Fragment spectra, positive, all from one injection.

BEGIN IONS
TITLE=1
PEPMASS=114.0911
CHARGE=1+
70.066 100 C4H8N+ (loss of C2H4O)
88.076 51 C4H10NO+ (loss of C2H2)
74.082 23
64.096 21
59.989 20
END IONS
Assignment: Composition C6H12NO+; not identified further. RT = 25.9 min Collision energy 35.
Ranked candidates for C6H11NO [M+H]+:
- 2,4,5-trimethyl-2,5-dihydro-1,3-oxazole, CC1=NC(C)OC1C: 0.14
- something else: 0.86

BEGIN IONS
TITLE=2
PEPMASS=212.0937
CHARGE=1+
212.094 100 C7H18NO4S+ (precursor)
90.091 7 C4H12NO+ (loss of C3H6O3S)
123.011 5 C3H7O3S+ (loss of C4H11NO)
168.068 3 C5H14NO3S+ (loss of C2H4O)
72.081 2 C4H10N+ (loss of C3H8O4S)
58.066 1 C3H8N+ (loss of C4H10O4S)
END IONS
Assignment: Composition C7H18NO4S+; not identified further. Likely class: Organic sulfonic acids and derivatives. RT = 26.4 min Collision energy 35.

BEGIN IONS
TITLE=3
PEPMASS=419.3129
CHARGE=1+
149.023 100 C8H5O3+
71.086 55 C5H11+
85.102 32 C6H13+
57.070 19 C4H9+
272.943 4
251.135 4
64.977 3
END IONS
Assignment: Formula only (level 4): ion C26H43O4+; adduct uncertain. RT = 25.3 min Collision energy 35.

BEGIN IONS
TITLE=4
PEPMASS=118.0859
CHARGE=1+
74.060 100 C3H8NO+ (loss of C2H4O)
91.904 22
67.043 21
102.873 20
END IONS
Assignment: Composition C5H12NO2+; not identified further. RT = 26.4 min Collision energy 35.

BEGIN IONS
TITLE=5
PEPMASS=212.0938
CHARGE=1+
212.094 100 C7H18NO4S+ (precursor)
90.092 7 C4H12NO+ (loss of C3H6O3S)
123.011 6 C3H7O3S+ (loss of C4H11NO)
168.068 4 C5H14NO3S+ (loss of C2H4O)
72.081 2 C4H10N+ (loss of C3H8O4S)
END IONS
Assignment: Composition C7H18NO4S+; not identified further. Likely class: Organic sulfonic acids and derivatives. RT = 25.2 min Collision energy 35.
Ranked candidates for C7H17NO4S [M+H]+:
- C[N+](C)(CCO)CCCS(=O)(=O)[O-]: 0.30
- something else: 0.70

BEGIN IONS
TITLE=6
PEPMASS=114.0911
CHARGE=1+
70.066 100 C4H8N+ (loss of C2H4O)
88.076 23 C4H10NO+ (loss of C2H2)
59.966 23
52.077 16
END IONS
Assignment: Composition C6H12NO+; not identified further. RT = 25.5 min Collision energy 35.
Ranked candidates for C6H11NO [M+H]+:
- 2,4,5-trimethyl-2,5-dihydro-1,3-oxazole, CC1=NC(C)OC1C: 0.14
- something else: 0.86

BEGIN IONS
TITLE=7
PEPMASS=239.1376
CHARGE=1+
193.133 100 C11H17N2O+ (loss of CH2O2)
239.138 33 C12H19N2O3+ (precursor)
212.127 24 C11H18NO3+ (loss of HCN)
176.107 14 C11H14NO+ (loss of CH5NO2)
165.138 14 C10H17N2+ (loss of C2H2O3)
221.128 12 C12H17N2O2+ (loss of H2O)
164.107 7 C10H14NO+ (loss of C2H5NO2)
148.112 6 C10H14N+ (loss of C2H5NO3)
194.117 6 C11H16NO2+ (loss of CH3NO)
166.122 6 C10H16NO+ (loss of C2H3NO2)
56.050 5 C3H6N+ (loss of C9H13NO3)
END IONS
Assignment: Composition C12H19N2O3+; not identified further. Likely class: Carboxylic acids and derivatives. RT = 24.9 min Collision energy 35.
Ranked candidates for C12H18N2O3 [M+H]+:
- O=C(O)C1C2CNCC(C2)C2CCCC(=O)N21: 0.04
- 2-amino-6-(2-formyl-5-methylpyrrol-1-yl)hexanoic acid, Cc1ccc(C=O)n1CCCCC(N)C(=O)O (in silico): 0.04
- O=C(O)C1CC2(CN1)CC1(CCCC1)NC2=O: 0.03
- something else: 0.89

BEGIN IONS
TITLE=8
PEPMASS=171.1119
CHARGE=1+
171.112 100 C8H15N2O2+ (precursor)
125.107 27 C7H13N2+ (loss of CH2O2)
89.071 18 C3H9N2O+ (loss of C5H6O)
126.091 15 C7H12NO+ (loss of CH3NO)
154.086 11 C8H12NO2+ (loss of NH3)
142.086 11 C7H12NO2+ (loss of CH3N)
114.091 11 C6H12NO+ (loss of C2H3NO)
72.045 10 C3H6NO+ (loss of C5H9NO)
153.102 6 C8H13N2O+ (loss of H2O)
83.086 4 C6H11+ (loss of C2H4N2O2)
108.081 3 C7H10N+ (loss of CH5NO2)
97.065 1 C6H9O+ (loss of C2H6N2O)
97.076 1
END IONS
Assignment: Composition C8H15N2O2+; not identified further. RT = 25.0 min Collision energy 35.
Ranked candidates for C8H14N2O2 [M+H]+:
- 1,5-diazecane-2,6-dione, O=C1CCCCNC(=O)CCN1: 0.10
- something else: 0.90

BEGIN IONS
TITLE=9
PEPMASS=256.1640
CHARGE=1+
193.133 100 C11H17N2O+ (loss of CH5NO2)
239.138 58 C12H19N2O3+ (loss of NH3)
212.032 12
221.128 6 C12H17N2O2+ (loss of H2O + NH3)
212.128 5 C11H18NO3+ (loss of CH4N2)
166.975 4
165.139 3
END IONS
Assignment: C12H22N3O3+; most likely C12H18N2O3 as [M+NH4]+. No structure assigned. RT = 26.3 min Collision energy 35.

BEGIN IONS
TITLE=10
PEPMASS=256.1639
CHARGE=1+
193.133 100 C11H17N2O+ (loss of CH5NO2)
239.138 59 C12H19N2O3+ (loss of NH3)
212.128 11 C11H18NO3+ (loss of CH4N2)
221.127 5
212.031 4
165.138 4
89.060 4
END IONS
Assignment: C12H22N3O3+; most likely C12H18N2O3 as [M+NH4]+. No structure assigned. RT = 25.0 min Collision energy 35.

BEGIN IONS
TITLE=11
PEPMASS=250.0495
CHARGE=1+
160.966 100 C3H6KO3S+ (loss of C4H11NO)
250.050 60 C7H17KNO4S+ (precursor)
90.910 51
62.943 42
END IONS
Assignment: Composition C7H17KNO4S+; not identified further. Another ion of the same compound would help confirm this. RT = 26.3 min Collision energy 35.

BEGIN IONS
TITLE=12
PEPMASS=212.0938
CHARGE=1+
212.094 100 C7H18NO4S+ (precursor)
90.091 7 C4H12NO+ (loss of C3H6O3S)
123.011 5 C3H7O3S+ (loss of C4H11NO)
168.068 3 C5H14NO3S+ (loss of C2H4O)
72.081 2 C4H10N+ (loss of C3H8O4S)
58.066 1 C3H8N+ (loss of C4H10O4S)
END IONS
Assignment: Composition C7H18NO4S+; not identified further. Likely class: Organic sulfonic acids and derivatives. RT = 24.9 min Collision energy 35.

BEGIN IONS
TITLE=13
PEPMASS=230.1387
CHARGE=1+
230.139 100 C12H16N5+ (precursor)
148.086 7 C8H10N3+ (loss of C4H6N2)
124.086 6 C6H10N3+ (loss of C6H6N2)
189.113 2 C10H13N4+ (loss of C2H3N)
212.236 2
82.065 2 C5H8N+ (loss of C7H8N4)
140.118 2
78.017 2
END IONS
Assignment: Composition C12H16N5+; not identified further. Likely class: Diazines. RT = 25.6 min Collision energy 35.

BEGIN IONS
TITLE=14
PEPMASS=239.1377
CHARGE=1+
193.133 100 C11H17N2O+ (loss of CH2O2)
239.138 29 C12H19N2O3+ (precursor)
212.127 20 C11H18NO3+ (loss of HCN)
221.127 14
165.138 13 C10H17N2+ (loss of C2H2O3)
176.106 11 C11H14NO+ (loss of CH5NO2)
166.122 6 C10H16NO+ (loss of C2H3NO2)
164.106 6 C10H14NO+ (loss of C2H5NO2)
148.111 5 C10H14N+ (loss of C2H5NO3)
56.050 5 C3H6N+ (loss of C9H13NO3)
194.117 4
END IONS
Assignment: Composition C12H19N2O3+; not identified further. Likely class: Carboxylic acids and derivatives. RT = 26.0 min Collision energy 35.
Ranked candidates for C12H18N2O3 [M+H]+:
- O=C(O)C1C2CNCC(C2)C2CCCC(=O)N21: 0.04
- 2-amino-6-(2-formyl-5-methylpyrrol-1-yl)hexanoic acid, Cc1ccc(C=O)n1CCCCC(N)C(=O)O (in silico): 0.04
- O=C(O)C1CC2(CN1)CC1(CCCC1)NC2=O: 0.03
- something else: 0.89

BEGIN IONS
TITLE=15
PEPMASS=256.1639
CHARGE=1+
193.133 100 C11H17N2O+ (loss of CH5NO2)
239.138 75 C12H19N2O3+ (loss of NH3)
212.033 8
212.128 7 C11H18NO3+ (loss of CH4N2)
165.139 5 C10H17N2+ (loss of C2H5NO3)
89.060 5
221.128 4 C12H17N2O2+ (loss of H2O + NH3)
144.918 3
END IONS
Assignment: C12H22N3O3+; most likely C12H18N2O3 as [M+NH4]+. No structure assigned. RT = 25.9 min Collision energy 35.

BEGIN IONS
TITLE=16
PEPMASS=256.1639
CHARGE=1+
193.133 100 C11H17N2O+ (loss of CH5NO2)
239.138 61 C12H19N2O3+ (loss of NH3)
212.127 11 C11H18NO3+ (loss of CH4N2)
212.032 7
221.128 5 C12H17N2O2+ (loss of H2O + NH3)
165.138 4 C10H17N2+ (loss of C2H5NO3)
END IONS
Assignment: C12H22N3O3+; most likely C12H18N2O3 as [M+NH4]+. No structure assigned. RT = 25.4 min Collision energy 35.

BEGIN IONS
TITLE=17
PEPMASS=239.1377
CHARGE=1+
193.133 100 C11H17N2O+ (loss of CH2O2)
239.138 34 C12H19N2O3+ (precursor)
212.128 23 C11H18NO3+ (loss of HCN)
165.138 16 C10H17N2+ (loss of C2H2O3)
221.128 13 C12H17N2O2+ (loss of H2O)
176.107 12 C11H14NO+ (loss of CH5NO2)
166.122 8 C10H16NO+ (loss of C2H3NO2)
164.106 7 C10H14NO+ (loss of C2H5NO2)
148.112 6 C10H14N+ (loss of C2H5NO3)
56.050 5 C3H6N+ (loss of C9H13NO3)
194.117 4 C11H16NO2+ (loss of CH3NO)
END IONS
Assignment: Composition C12H19N2O3+; not identified further. Likely class: Carboxylic acids and derivatives. RT = 25.3 min Collision energy 35.
Ranked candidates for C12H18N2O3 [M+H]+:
- O=C(O)C1C2CNCC(C2)C2CCCC(=O)N21: 0.04
- 2-amino-6-(2-formyl-5-methylpyrrol-1-yl)hexanoic acid, Cc1ccc(C=O)n1CCCCC(N)C(=O)O (in silico): 0.04
- O=C(O)C1CC2(CN1)CC1(CCCC1)NC2=O: 0.03
- something else: 0.89

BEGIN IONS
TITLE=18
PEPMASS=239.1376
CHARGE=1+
193.133 100 C11H17N2O+ (loss of CH2O2)
239.138 34 C12H19N2O3+ (precursor)
212.127 20 C11H18NO3+ (loss of HCN)
165.138 13 C10H17N2+ (loss of C2H2O3)
221.128 11 C12H17N2O2+ (loss of H2O)
176.106 11 C11H14NO+ (loss of CH5NO2)
164.107 7 C10H14NO+ (loss of C2H5NO2)
148.111 7 C10H14N+ (loss of C2H5NO3)
194.117 7 C11H16NO2+ (loss of CH3NO)
166.122 6 C10H16NO+ (loss of C2H3NO2)
56.050 4
END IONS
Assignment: Composition C12H19N2O3+; not identified further. Likely class: Carboxylic acids and derivatives. RT = 25.6 min Collision energy 35.
Ranked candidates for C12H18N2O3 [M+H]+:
- O=C(O)C1C2CNCC(C2)C2CCCC(=O)N21: 0.04
- 2-amino-6-(2-formyl-5-methylpyrrol-1-yl)hexanoic acid, Cc1ccc(C=O)n1CCCCC(N)C(=O)O (in silico): 0.04
- O=C(O)C1CC2(CN1)CC1(CCCC1)NC2=O: 0.03
- something else: 0.89

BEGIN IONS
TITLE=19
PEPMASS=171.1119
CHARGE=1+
171.112 100 C8H15N2O2+ (precursor)
125.107 29 C7H13N2+ (loss of CH2O2)
89.071 14 C3H9N2O+ (loss of C5H6O)
126.091 10 C7H12NO+ (loss of CH3NO)
154.086 10 C8H12NO2+ (loss of NH3)
142.086 9 C7H12NO2+ (loss of CH3N)
114.091 9 C6H12NO+ (loss of C2H3NO)
72.045 7 C3H6NO+ (loss of C5H9NO)
153.101 4 C8H13N2O+ (loss of H2O)
83.086 3 C6H11+ (loss of C2H4N2O2)
108.081 3 C7H10N+ (loss of CH5NO2)
END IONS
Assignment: Composition C8H15N2O2+; not identified further. RT = 26.3 min Collision energy 35.
Ranked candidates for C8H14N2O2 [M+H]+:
- 1,5-diazecane-2,6-dione, O=C1CCCCNC(=O)CCN1: 0.10
- something else: 0.90

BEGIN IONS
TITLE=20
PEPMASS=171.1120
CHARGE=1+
171.112 100 C8H15N2O2+ (precursor)
125.107 27 C7H13N2+ (loss of CH2O2)
89.071 19 C3H9N2O+ (loss of C5H6O)
126.091 14 C7H12NO+ (loss of CH3NO)
72.045 12 C3H6NO+ (loss of C5H9NO)
114.091 11 C6H12NO+ (loss of C2H3NO)
154.085 10 C8H12NO2+ (loss of NH3)
142.086 10 C7H12NO2+ (loss of CH3N)
153.102 5 C8H13N2O+ (loss of H2O)
83.086 4 C6H11+ (loss of C2H4N2O2)
108.081 2 C7H10N+ (loss of CH5NO2)
97.065 2 C6H9O+ (loss of C2H6N2O)
107.085 1
END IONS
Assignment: Composition C8H15N2O2+; not identified further. RT = 24.7 min Collision energy 35.
Ranked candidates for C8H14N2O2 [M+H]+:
- 1,5-diazecane-2,6-dione, O=C1CCCCNC(=O)CCN1: 0.10
- something else: 0.90

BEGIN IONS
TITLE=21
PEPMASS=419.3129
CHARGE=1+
149.023 100 C8H5O3+
71.086 53 C5H11+
85.101 36 C6H13+
57.070 14 C4H9+
272.880 4
210.969 3
95.045 3
END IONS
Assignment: Level 4: C26H43O4+. RT = 26.6 min Collision energy 35.

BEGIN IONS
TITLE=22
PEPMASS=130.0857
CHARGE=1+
84.045 100 C4H6NO+ (loss of C2H6O)
130.087 69 C6H12NO2+ (precursor)
85.065 41 C5H9O+ (loss of CH3NO)
86.007 34
55.028 32
62.094 30
END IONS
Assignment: Composition C6H12NO2+; not identified further. RT = 24.7 min Collision energy 35.

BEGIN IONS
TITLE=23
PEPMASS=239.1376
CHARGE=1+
193.133 100 C11H17N2O+ (loss of CH2O2)
239.138 32 C12H19N2O3+ (precursor)
212.127 27 C11H18NO3+ (loss of HCN)
165.138 13 C10H17N2+ (loss of C2H2O3)
176.106 12 C11H14NO+ (loss of CH5NO2)
221.128 12 C12H17N2O2+ (loss of H2O)
166.122 7 C10H16NO+ (loss of C2H3NO2)
148.111 7 C10H14N+ (loss of C2H5NO3)
164.106 6 C10H14NO+ (loss of C2H5NO2)
194.117 5 C11H16NO2+ (loss of CH3NO)
56.050 4 C3H6N+ (loss of C9H13NO3)
END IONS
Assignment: Composition C12H19N2O3+; not identified further. Likely class: Carboxylic acids and derivatives. RT = 26.5 min Collision energy 35.
Ranked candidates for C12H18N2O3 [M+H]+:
- O=C(O)C1C2CNCC(C2)C2CCCC(=O)N21: 0.04
- 2-amino-6-(2-formyl-5-methylpyrrol-1-yl)hexanoic acid, Cc1ccc(C=O)n1CCCCC(N)C(=O)O (in silico): 0.04
- O=C(O)C1CC2(CN1)CC1(CCCC1)NC2=O: 0.03
- something else: 0.89

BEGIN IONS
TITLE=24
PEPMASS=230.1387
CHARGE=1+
230.139 100 C12H16N5+ (precursor)
148.086 7 C8H10N3+ (loss of C4H6N2)
124.087 5 C6H10N3+ (loss of C6H6N2)
172.075 2
149.082 2 C7H9N4+ (loss of C5H7N)
143.078 2
189.112 2
91.865 2
END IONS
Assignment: Composition C12H16N5+; not identified further. Likely class: Diazines. RT = 24.7 min Collision energy 35.

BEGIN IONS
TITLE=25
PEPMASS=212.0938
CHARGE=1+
212.094 100 C7H18NO4S+ (precursor)
90.092 7 C4H12NO+ (loss of C3H6O3S)
123.011 6 C3H7O3S+ (loss of C4H11NO)
168.068 3 C5H14NO3S+ (loss of C2H4O)
72.081 2 C4H10N+ (loss of C3H8O4S)
58.066 1 C3H8N+ (loss of C4H10O4S)
END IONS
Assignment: Composition C7H18NO4S+; not identified further. Likely class: Organic sulfonic acids and derivatives. RT = 25.6 min Collision energy 35.

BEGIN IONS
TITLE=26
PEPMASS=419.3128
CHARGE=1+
149.023 100 C8H5O3+
71.086 59 C5H11+
85.101 33 C6H13+
57.070 15 C4H9+
133.893 4
354.301 4
135.160 4
126.134 4
END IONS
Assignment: The ion is best explained as C26H43O4+. RT = 24.9 min Collision energy 35.

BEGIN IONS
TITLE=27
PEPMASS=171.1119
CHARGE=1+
171.112 100 C8H15N2O2+ (precursor)
125.107 29 C7H13N2+ (loss of CH2O2)
89.071 15 C3H9N2O+ (loss of C5H6O)
126.091 12 C7H12NO+ (loss of CH3NO)
114.091 12 C6H12NO+ (loss of C2H3NO)
142.086 11 C7H12NO2+ (loss of CH3N)
154.086 10 C8H12NO2+ (loss of NH3)
72.045 7 C3H6NO+ (loss of C5H9NO)
153.101 6 C8H13N2O+ (loss of H2O)
108.081 3 C7H10N+ (loss of CH5NO2)
83.086 3 C6H11+ (loss of C2H4N2O2)
97.065 1
143.117 1
END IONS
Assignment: Composition C8H15N2O2+; not identified further. RT = 25.9 min Collision energy 35.
Ranked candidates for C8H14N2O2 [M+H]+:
- 1,5-diazecane-2,6-dione, O=C1CCCCNC(=O)CCN1: 0.10
- something else: 0.90

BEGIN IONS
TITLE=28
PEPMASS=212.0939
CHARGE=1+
212.094 100 C7H18NO4S+ (precursor)
90.091 7 C4H12NO+ (loss of C3H6O3S)
123.011 5 C3H7O3S+ (loss of C4H11NO)
168.068 3 C5H14NO3S+ (loss of C2H4O)
72.081 2 C4H10N+ (loss of C3H8O4S)
58.066 1 C3H8N+ (loss of C4H10O4S)
END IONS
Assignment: Composition C7H18NO4S+; not identified further. Likely class: Organic sulfonic acids and derivatives. RT = 26.0 min Collision energy 35.

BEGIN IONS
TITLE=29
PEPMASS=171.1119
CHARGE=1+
171.112 100 C8H15N2O2+ (precursor)
125.107 26 C7H13N2+ (loss of CH2O2)
89.071 16 C3H9N2O+ (loss of C5H6O)
126.091 13 C7H12NO+ (loss of CH3NO)
114.091 11 C6H12NO+ (loss of C2H3NO)
154.086 11 C8H12NO2+ (loss of NH3)
142.086 10 C7H12NO2+ (loss of CH3N)
72.045 8 C3H6NO+ (loss of C5H9NO)
153.102 5 C8H13N2O+ (loss of H2O)
83.086 3 C6H11+ (loss of C2H4N2O2)
108.081 2 C7H10N+ (loss of CH5NO2)
97.065 1
END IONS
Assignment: Composition C8H15N2O2+; not identified further. RT = 25.5 min Collision energy 35.
Ranked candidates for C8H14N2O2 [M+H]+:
- 1,5-diazecane-2,6-dione, O=C1CCCCNC(=O)CCN1: 0.10
- something else: 0.90

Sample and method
Source: Mus musculus
Mass spectrometer: Thermo Q Exactive Orbitrap
Genotype: wild type dam
Treatment: 13C-glucose infusion of dam for 3 hours
Material: fetal brain
Health: normal pregnancy (euglycemic)
Time: embryonic day 18
Dataset: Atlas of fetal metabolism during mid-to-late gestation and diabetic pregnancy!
